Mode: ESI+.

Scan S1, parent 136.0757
minor (4-15%): 72.9118	88.8615	90.1239	125.8405. major (15-50%): 65.0388 [C5H5+]	107.0495 [C7H7O+]	136.0759 [C8H10NO+ (precursor)]. dominant (above 50% of base peak): 91.0547 [C7H7+].
Annotation: The ion is C8H10NO+. Possibly formed in the source. Retention time: 2.7 min. CE 35.

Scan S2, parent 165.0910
minor (4-15%): 51.9786	67.0545 [C5H7+]	68.9824	74.9530	79.0547 [C6H7+]	86.9929	93.0703 [C7H9+]	105.0037	105.0458	109.1016 [C8H13+]	137.0602 [C8H9O2+]	149.9857	149.9941	150.0030. major (15-50%): 56.9424	72.9373	77.0388 [C6H5+]	90.9482	91.0545 [C7H7+]	104.9636	118.9428	119.0497 [C8H7O+]. dominant (above 50% of base peak): 95.0496 [C6H7O+]	123.0446 [C7H7O2+].
Annotation: The ion is C10H13O2+. Retention time: 2.7 min. CE 35.
Candidates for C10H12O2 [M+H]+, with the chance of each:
  CC1(C)Cc2cccc(O)c2O1: 0.04
  CCCCC1=CC(=O)C(=O)C=C1 (in silico): 0.04
  4-(2-methylpropyl)cyclohexa-3,5-diene-1,2-dione, CC(C)CC1=CC(=O)C(=O)C=C1: 0.03
  none of these: 0.89

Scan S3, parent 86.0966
dominant (above 50% of base peak): 51.9989	56.0497 [C3H6N+]	57.0575	69.0701 [C5H9+]	86.0967 [C5H12N+ (precursor)].
Annotation: The ion is C5H12N+. Retention time: 2.7 min. CE 35.
Candidates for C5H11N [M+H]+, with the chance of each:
  pentan-2-imine, CCCC(C)=N: 0.24
  Cyclopentylamine, NC1CCCC1: 0.13
  pent-1-en-3-amine, C=CC(N)CC: 0.10
  none of these: 0.53

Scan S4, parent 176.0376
trace (below 4%): 65.8915	106.1048	119.9596	131.0164	157.0932. minor (4-15%): 72.0446 [C3H6NO+]	85.0109 [C4H5S+]	102.0376 [C4H8NS+]	132.0120 [C4H6NO2S+]	148.0430 [C5H10NO2S+]	158.0274 [C6H8NO2S+]. major (15-50%): 86.0063 [C3H4NS+]	86.9902 [C3H3OS+]	105.0010 [C3H5O2S+]	112.0221 [C5H6NS+]	176.0381 [C6H10NO3S+ (precursor)]. dominant (above 50% of base peak): 58.9954 [C2H3S+]	84.0448 [C4H6NO+]	130.0326 [C5H8NOS+].
Annotation: The ion is C6H10NO3S+. Class: Carboxylic acids and derivatives. Retention time: 2.9 min. CE 35.
Candidates, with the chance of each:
  2-acetyl-1,3-thiazolidine-4-carboxylic acid, CC(=O)C1NC(C(=O)O)CS1 as [M+H]+: 0.35
  2-(1,2-dihydroxyethyl)-1,3-thiazolidine-4-carboxylic acid, O=C(O)C1CSC(C(O)CO)N1 as [M+H-H2O]+: 0.04
  O=CCC1NC(C(=O)O)CS1 as [M+H]+ (in silico): 0.03
  none of these: 0.58

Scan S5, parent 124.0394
minor (4-15%): 50.0356	65.9682	68.0498 [C4H6N+]	78.0341 [C5H4N+]	81.0701	108.8736. major (15-50%): 80.0499 [C5H6N+]	96.0448 [C5H6NO+]. dominant (above 50% of base peak): 124.0399 [C6H6NO2+ (precursor)].
Annotation: The ion is C6H6NO2+. Class: Pyridines and derivatives. Retention time: 3.0 min. CE 35.

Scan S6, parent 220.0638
major (15-50%): 51.0131	56.0496 [C3H6N+]	84.0448 [C4H6NO+]	85.0286 [C4H5O2+]	88.9133	90.0375 [C3H8NS+]	220.0641 [C8H14NO4S+ (precursor)]. dominant (above 50% of base peak): 110.0602 [C6H8NO+]	156.0482 [C7H10NOS+].
Annotation: The ion is C8H14NO4S+. Retention time: 3.3 min. CE 35.

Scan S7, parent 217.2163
trace (below 4%): 83.0493	149.9928. minor (4-15%): 55.0544 [C4H7+]	89.0600	198.9856. major (15-50%): 71.0859 [C5H11+]	85.1015 [C6H13+]	111.1173 [C8H15+]. dominant (above 50% of base peak): 57.0702 [C4H9+]	59.0495 [C3H7O+]	69.0703 [C5H9+].
Annotation: Likely formula C13H28O2 ([M+H]+, ion C13H29O2+). Retention time: 3.4 min. CE 35.

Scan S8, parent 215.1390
trace (below 4%): 67.0546	81.0701. minor (4-15%): 215.1396 [C10H19N2O3+ (precursor)]. dominant (above 50% of base peak): 70.0655 [C4H8N+].
Annotation: Tentative composition C10H19N2O3+. Class: Carboxylic acids and derivatives. Retention time: 3.4 min. CE 35.

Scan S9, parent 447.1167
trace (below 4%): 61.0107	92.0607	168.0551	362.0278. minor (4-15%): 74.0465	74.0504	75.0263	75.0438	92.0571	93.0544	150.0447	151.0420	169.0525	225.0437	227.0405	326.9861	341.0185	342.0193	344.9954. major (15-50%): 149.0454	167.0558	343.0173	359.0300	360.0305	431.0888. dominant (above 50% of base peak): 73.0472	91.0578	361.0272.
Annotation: Unknown. Retention time: 3.8 min. CE 35.

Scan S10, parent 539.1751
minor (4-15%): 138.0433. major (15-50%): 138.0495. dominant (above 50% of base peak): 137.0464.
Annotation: Not annotated. Retention time: 3.9 min. CE 35.

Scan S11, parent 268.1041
trace (below 4%): 110.0354 [C4H4N3O+]. minor (4-15%): 135.0307 [C5H3N4O+]	153.0412 [C5H5N4O2+]. dominant (above 50% of base peak): 152.0574 [C5H6N5O+ from *n1cnc2c(O)nc(=N)[nH]c21].
Annotation: [M+H]+ of 2'-Deoxyguanosine (C10H13N5O4); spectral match. C1(n2cnc3c(O)nc(=N)[nH]c32)CC(O)C(CO)O1. Retention time: 4.1 min. CE 35.

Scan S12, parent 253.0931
dominant (above 50% of base peak): 137.0463 [C5H5N4O+ from *n1cnc2c(=O)[nH]cnc21].
Annotation: [M+H]+, C10H12N4O4, O=c1[nH]cnc2c1ncn2C1CC(O)C(CO)O1, Deoxyinosine [level 2]. Retention time: 4.1 min. CE 35.

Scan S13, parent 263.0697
trace (below 4%): 68.0499	96.0448	108.0449	162.0224. minor (4-15%): 58.9954 [C2H3S+]	76.0220 [C2H6NS+]	84.0449 [C4H6NO+]	97.0111 [C5H5S+]	116.0170 [C4H6NOS+]	160.0432 [C6H10NO2S+]	199.0543 [C8H11N2O2S+]	245.0600 [C9H13N2O4S+]	263.0706 [C9H15N2O5S+ (precursor)]. major (15-50%): 80.0499 [C5H6N+]	85.0288 [C4H5O2+]	114.0377 [C5H8NS+]	170.0277 [C7H8NO2S+]. dominant (above 50% of base peak): 142.0327 [C6H8NOS+].
Annotation: The ion is C9H15N2O5S+. Class: Carboxylic acids and derivatives. Retention time: 4.2 min. CE 35.
Candidates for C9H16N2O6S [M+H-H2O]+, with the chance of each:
  O=C(O)CCC(O)NC(CS)C(=O)NCC(=O)O (in silico): 0.16
  none of these: 0.84

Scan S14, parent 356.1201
minor (4-15%): 188.0573 [C8H6N5O+]. major (15-50%): 152.0572 [C5H6N5O+]	206.0680 [C8H8N5O2+]. dominant (above 50% of base peak): 178.0730 [C7H8N5O+]	224.0786 [C8H10N5O3+].
Annotation: Likely formula C13H17N5O7 ([M+H]+, ion C13H18N5O7+). Class: Purine nucleosides. Retention time: 4.2 min. CE 35.
Candidates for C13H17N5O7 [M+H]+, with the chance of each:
  CC(Nc1nc(O)c2ncn(C3OC(CO)C(O)C3O)c2n1)C(=O)O: 0.24
  O=C(O)CCNc1nc2c(ncn2C2OC(CO)C(O)C2O)c(=O)[nH]1: 0.04
  CC(=O)C(O)Nc1nc2c(ncn2C2OC(CO)C(O)C2O)c(=O)[nH]1 (in silico): 0.04
  none of these: 0.68

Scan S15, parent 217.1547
trace (below 4%): 89.0600. minor (4-15%): 55.0545 [C4H7+]	71.0859 [C5H11+]	85.1016 [C6H13+]. major (15-50%): 57.0702 [C4H9+]	59.0495 [C3H7O+]	69.0703 [C5H9+]	111.1173 [C8H15+]. dominant (above 50% of base peak): 72.0812 [C4H10N+].
Annotation: Likely formula C10H20N2O3 ([M+H]+, ion C10H21N2O3+). Class: Carboxylic acids and derivatives. Retention time: 4.3 min. CE 35.

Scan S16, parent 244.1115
minor (4-15%): 58.0863	69.8821	94.0342	100.0218 [C4H6NS+]	102.0377 [C4H8NS+]	105.0011 [C3H5O2S+]	200.1222 [C9H18N3S+]	227.0916. major (15-50%): 146.0275 [C5H8NO2S+]. dominant (above 50% of base peak): 99.0921 [C5H11N2+]	244.1124 [C10H18N3O2S+ (precursor)].
Annotation: Tentative composition C10H18N3O2S+. Retention time: 4.3 min. CE 35.

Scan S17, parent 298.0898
trace (below 4%): 83.0109 [C2H4NaO2+]	113.0215 [C3H6NaO3+]	138.0555	148.0377. minor (4-15%): 166.0729	208.0588 [C8H11NNaO4+]. major (15-50%): 226.0694 [C8H13NNaO5+]. dominant (above 50% of base peak): 298.0909 [C11H17NNaO7+ (precursor)].
Annotation: Likely formula C11H17NO7 ([M+Na]+, ion C11H17NNaO7+). Retention time: 4.4 min. CE 35.
Candidates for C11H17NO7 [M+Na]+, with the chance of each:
  CC(O)=NC1C2OCC(O2)C(O)C1OC(C)C(=O)O: 0.45
  CC(=O)NC1C2COC(O2)C(O)C1OC(C)C(=O)O: 0.09
  none of these: 0.46

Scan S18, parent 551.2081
minor (4-15%): 98.0603 [C5H8NO+]	126.0554 [C6H8NO2+]. major (15-50%): 144.0661 [C6H10NO3+]	168.0660 [C8H10NO3+]	186.0768 [C8H12NO4+]. dominant (above 50% of base peak): 138.0555 [C7H8NO2+]	276.1088 [C11H18NO7+].
Annotation: The ion is C22H35N2O14+. Retention time: 4.4 min. CE 35.

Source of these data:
Organism or sample type: Vibrio cholerae
Mass spectrometer: Thermo Fusion Orbitrap
Sample: material: bacterial cells; method: rp pos; strain: N16961 background; factor: mutanat; sample source: Bacterial origin
Title: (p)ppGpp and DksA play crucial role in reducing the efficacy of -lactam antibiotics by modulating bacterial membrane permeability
